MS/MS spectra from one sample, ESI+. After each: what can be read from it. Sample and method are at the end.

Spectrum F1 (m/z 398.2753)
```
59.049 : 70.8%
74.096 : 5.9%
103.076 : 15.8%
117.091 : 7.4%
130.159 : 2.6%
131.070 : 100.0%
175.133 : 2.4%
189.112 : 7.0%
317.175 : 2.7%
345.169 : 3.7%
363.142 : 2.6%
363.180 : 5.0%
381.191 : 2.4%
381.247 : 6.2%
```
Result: Ion C18H40NO8+, likely [M+NH4]+ of C18H36O8; structure open. Class: Organooxygen compounds. tR 4.8 min.
Annotated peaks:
  m/z 381.247 C18H37O8+
  m/z 189.112 C9H17O4+
  m/z 131.070 C6H11O3+
  m/z 117.091 C6H13O2+
  m/z 103.076 C5H11O2+
  m/z 59.049 C3H7O+
Possible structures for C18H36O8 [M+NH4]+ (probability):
  CC(O)COC(C)COC(C)COC(C)COC(C)COC(C)C(=O)O (in silico): 20%
  CC(O)COC(C)COC(C)COC(C)C(=O)OC(C)COC(C)CO: 3%
  other: 77%

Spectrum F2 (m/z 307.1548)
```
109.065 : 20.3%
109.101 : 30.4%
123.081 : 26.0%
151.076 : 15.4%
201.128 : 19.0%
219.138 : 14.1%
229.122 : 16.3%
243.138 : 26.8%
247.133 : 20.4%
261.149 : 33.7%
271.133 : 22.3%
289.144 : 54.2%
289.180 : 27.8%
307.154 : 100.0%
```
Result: Ion formula C17H23O5+; adduct and structure open. tR 4.8 min.
Annotated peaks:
  m/z 307.154 C17H23O5+ precursor
  m/z 289.144 C17H21O4+
  m/z 271.133 C17H19O3+
  m/z 261.149 C16H21O3+
  m/z 247.133 C15H19O3+
  m/z 243.138 C16H19O2+
  m/z 229.122 C15H17O2+
  m/z 219.138 C14H19O2+
  m/z 201.128 C14H17O+
  m/z 151.076 C9H11O2+
  m/z 123.081 C8H11O+
  m/z 109.101 C8H13+
  m/z 109.065 C7H9O+

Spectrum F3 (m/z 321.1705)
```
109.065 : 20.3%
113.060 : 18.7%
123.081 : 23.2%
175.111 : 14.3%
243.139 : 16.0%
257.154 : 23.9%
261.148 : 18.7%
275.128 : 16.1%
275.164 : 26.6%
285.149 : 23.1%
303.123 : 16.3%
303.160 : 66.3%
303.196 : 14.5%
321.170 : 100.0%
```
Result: Ion formula C18H25O5+; adduct and structure open. tR 4.9 min.
Annotated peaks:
  m/z 321.170 C18H25O5+ precursor
  m/z 303.160 C18H23O4+
  m/z 285.149 C18H21O3+
  m/z 275.164 C17H23O3+
  m/z 275.128 C16H19O4+
  m/z 261.148 C16H21O3+
  m/z 257.154 C17H21O2+
  m/z 243.139 C16H19O2+
  m/z 175.111 C12H15O+
  m/z 123.081 C8H11O+
  m/z 113.060 C6H9O2+
  m/z 109.065 C7H9O+

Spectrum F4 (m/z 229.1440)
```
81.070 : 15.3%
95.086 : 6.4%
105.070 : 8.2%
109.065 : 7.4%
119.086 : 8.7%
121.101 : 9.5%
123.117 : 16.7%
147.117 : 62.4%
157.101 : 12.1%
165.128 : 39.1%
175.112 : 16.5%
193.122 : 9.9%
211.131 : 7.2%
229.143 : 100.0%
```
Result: Tentative: FA 12:2;O2 (C12H20O4, [M+H]+). Belongs to fatty acid. tR 5.0 min.
Annotated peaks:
  m/z 229.143 C12H21O4+ precursor
  m/z 193.122 C12H17O2+
  m/z 175.112 C12H15O+
  m/z 165.128 C11H17O+
  m/z 157.101 C12H13+
  m/z 147.117 C11H15+
  m/z 123.117 C9H15+
  m/z 121.101 C9H13+
  m/z 119.086 C9H11+
  m/z 109.065 C7H9O+
  m/z 105.070 C8H9+
  m/z 95.086 C7H11+
  m/z 81.070 C6H9+

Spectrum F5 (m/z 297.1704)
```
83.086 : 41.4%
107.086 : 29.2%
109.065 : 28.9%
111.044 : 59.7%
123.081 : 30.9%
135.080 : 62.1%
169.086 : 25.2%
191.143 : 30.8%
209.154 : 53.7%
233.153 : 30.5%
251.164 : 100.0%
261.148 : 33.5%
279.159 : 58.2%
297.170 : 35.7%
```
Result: Ion formula C16H25O5+; adduct and structure open. tR 5.1 min.
Annotated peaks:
  m/z 297.170 C16H25O5+ precursor
  m/z 279.159 C16H23O4+
  m/z 261.148 C16H21O3+
  m/z 251.164 C15H23O3+
  m/z 233.153 C15H21O2+
  m/z 209.154 C13H21O2+
  m/z 191.143 C13H19O+
  m/z 169.086 C9H13O3+
  m/z 135.080 C9H11O+
  m/z 123.081 C8H11O+
  m/z 111.044 C6H7O2+
  m/z 109.065 C7H9O+
  m/z 107.086 C8H11+
  m/z 83.086 C6H11+

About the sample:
Source given for the study: Cyanobacteria
MS platform: Q Exactive
Study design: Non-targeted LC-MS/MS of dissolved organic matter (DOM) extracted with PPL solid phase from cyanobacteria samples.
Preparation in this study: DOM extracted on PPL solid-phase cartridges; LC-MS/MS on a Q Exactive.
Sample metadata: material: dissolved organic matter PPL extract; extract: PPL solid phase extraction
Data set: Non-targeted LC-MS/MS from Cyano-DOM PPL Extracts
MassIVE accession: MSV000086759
